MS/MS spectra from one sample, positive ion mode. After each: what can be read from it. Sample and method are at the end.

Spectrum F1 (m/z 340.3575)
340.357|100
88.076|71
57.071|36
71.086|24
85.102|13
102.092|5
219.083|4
C22H46NO+; most likely C22H45NO as [M+H]+. No structure assigned. Confidence 0.95. Retention time: 6.9 min.
Annotated peaks: 340.357 C22H46NO+ (precursor) | 102.092 C5H12NO+ | 88.076 C4H10NO+ | 85.102 C6H13+ | 71.086 C5H11+ | 57.071 C4H9+

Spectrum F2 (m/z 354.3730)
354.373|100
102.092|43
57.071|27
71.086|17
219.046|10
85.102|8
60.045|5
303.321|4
C23H48NO+; most likely C23H47NO as [M+H]+. No structure assigned. Confidence 0.95. Retention time: 6.9 min.
Candidates for C23H47NO [M+H]+, with the chance of each: 16% CCCCCCCCCCCCCCCCCCNC(=O)CC(C)C (in silico) | 84% none of these
Annotated peaks: 354.373 C23H48NO+ (precursor) | 102.092 C5H12NO+ | 85.102 C6H13+ | 71.086 C5H11+ | 60.045 C2H6NO+ | 57.071 C4H9+

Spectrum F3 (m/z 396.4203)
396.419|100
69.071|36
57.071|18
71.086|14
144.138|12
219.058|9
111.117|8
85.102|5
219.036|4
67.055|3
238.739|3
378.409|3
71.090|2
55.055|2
The ion is C26H54NO+. Confidence 0.99. Retention time: 7.1 min.
Annotated peaks: 396.419 C26H54NO+ (precursor) | 111.117 C8H15+ | 85.102 C6H13+ | 71.086 C5H11+ | 69.071 C5H9+ | 67.055 C5H7+ | 57.071 C4H9+ | 55.055 C4H7+

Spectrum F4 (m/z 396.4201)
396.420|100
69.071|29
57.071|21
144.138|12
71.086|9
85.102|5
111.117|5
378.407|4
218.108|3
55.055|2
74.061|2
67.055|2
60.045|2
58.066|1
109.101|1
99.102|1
The ion is C26H54NO+. Confidence 0.99. Retention time: 7.2 min.
Annotated peaks: 396.420 C26H54NO+ (precursor) | 144.138 C8H18NO+ | 111.117 C8H15+ | 109.101 C8H13+ | 85.102 C6H13+ | 74.061 C3H8NO+ | 71.086 C5H11+ | 69.071 C5H9+ | 67.055 C5H7+ | 60.045 C2H6NO+ | 58.066 C3H8N+ | 57.071 C4H9+ | 55.055 C4H7+

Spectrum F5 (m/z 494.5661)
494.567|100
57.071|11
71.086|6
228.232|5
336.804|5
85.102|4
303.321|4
The ion is C34H72N+. Likely class: Organonitrogen compounds. Confidence 0.99. Retention time: 7.2 min.
Annotated peaks: 494.567 C34H72N+ (precursor) | 85.102 C6H13+ | 71.086 C5H11+ | 57.071 C4H9+

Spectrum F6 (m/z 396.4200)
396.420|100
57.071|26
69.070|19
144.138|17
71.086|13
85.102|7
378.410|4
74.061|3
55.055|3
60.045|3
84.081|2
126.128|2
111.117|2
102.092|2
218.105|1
The ion is C26H54NO+. Confidence 0.99. Retention time: 7.2 min.
Annotated peaks: 396.420 C26H54NO+ (precursor) | 378.410 C26H52N+ loss of H2O | 144.138 C8H18NO+ | 126.128 C8H16N+ | 111.117 C8H15+ | 102.092 C5H12NO+ | 85.102 C6H13+ | 84.081 C5H10N+ | 74.061 C3H8NO+ | 71.086 C5H11+ | 69.070 C5H9+ | 60.045 C2H6NO+ | 57.071 C4H9+ | 55.055 C4H7+

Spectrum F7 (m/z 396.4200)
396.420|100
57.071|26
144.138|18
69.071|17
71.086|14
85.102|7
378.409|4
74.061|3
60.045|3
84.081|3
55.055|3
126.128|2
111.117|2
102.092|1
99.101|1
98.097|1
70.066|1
The ion is C26H54NO+. Confidence 0.99. Retention time: 7.3 min.
Annotated peaks: 396.420 C26H54NO+ (precursor) | 144.138 C8H18NO+ | 126.128 C8H16N+ | 111.117 C8H15+ | 102.092 C5H12NO+ | 98.097 C6H12N+ | 85.102 C6H13+ | 84.081 C5H10N+ | 74.061 C3H8NO+ | 71.086 C5H11+ | 70.066 C4H8N+ | 69.071 C5H9+ | 60.045 C2H6NO+ | 57.071 C4H9+ | 55.055 C4H7+

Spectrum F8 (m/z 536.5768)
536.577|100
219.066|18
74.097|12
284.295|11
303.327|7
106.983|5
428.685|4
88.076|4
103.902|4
Not annotated. Retention time: 7.5 min.

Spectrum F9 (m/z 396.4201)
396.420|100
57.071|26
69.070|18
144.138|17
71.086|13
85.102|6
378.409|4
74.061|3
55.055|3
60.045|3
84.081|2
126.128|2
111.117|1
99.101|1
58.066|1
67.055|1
The ion is C26H54NO+. Confidence 0.99. Retention time: 7.5 min.
Annotated peaks: 396.420 C26H54NO+ (precursor) | 378.409 C26H52N+ loss of H2O | 144.138 C8H18NO+ | 126.128 C8H16N+ | 111.117 C8H15+ | 85.102 C6H13+ | 84.081 C5H10N+ | 74.061 C3H8NO+ | 71.086 C5H11+ | 69.070 C5H9+ | 67.055 C5H7+ | 60.045 C2H6NO+ | 58.066 C3H8N+ | 57.071 C4H9+ | 55.055 C4H7+

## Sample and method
Species: Staphylococcus
MS platform: Q Exactive HF
Study design: Butanol-extracted peptides from bacterial culture supernatants of Staphylococcus were analysed by non-targeted LC-MS/MS. The design includes heterologous expression of an antimicrobial peptide gene cluster and knockouts of individual cluster genes, plus cultures in different media.
Preparation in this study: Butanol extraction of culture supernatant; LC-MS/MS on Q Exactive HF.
This injection: medium: TSB
Data set: Staphylococcus epidermidis antimicrobial peptides and heterologous BGC knockout
Repository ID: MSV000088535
